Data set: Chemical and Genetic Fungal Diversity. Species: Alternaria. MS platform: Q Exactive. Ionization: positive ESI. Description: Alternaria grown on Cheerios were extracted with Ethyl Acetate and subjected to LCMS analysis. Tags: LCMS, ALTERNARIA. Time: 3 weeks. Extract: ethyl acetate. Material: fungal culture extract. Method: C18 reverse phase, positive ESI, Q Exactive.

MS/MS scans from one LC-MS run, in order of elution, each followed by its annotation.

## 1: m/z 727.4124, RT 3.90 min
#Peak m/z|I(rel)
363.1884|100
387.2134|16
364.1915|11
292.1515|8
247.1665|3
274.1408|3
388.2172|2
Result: No confident match or formula.

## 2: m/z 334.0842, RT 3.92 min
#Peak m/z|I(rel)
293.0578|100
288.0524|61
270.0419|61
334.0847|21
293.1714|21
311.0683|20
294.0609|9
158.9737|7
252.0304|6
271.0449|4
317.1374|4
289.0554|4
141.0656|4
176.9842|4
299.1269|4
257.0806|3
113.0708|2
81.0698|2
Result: No annotation.

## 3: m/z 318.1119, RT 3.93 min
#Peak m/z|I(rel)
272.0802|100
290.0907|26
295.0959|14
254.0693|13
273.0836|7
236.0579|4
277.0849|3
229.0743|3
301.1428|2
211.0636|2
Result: No annotation.
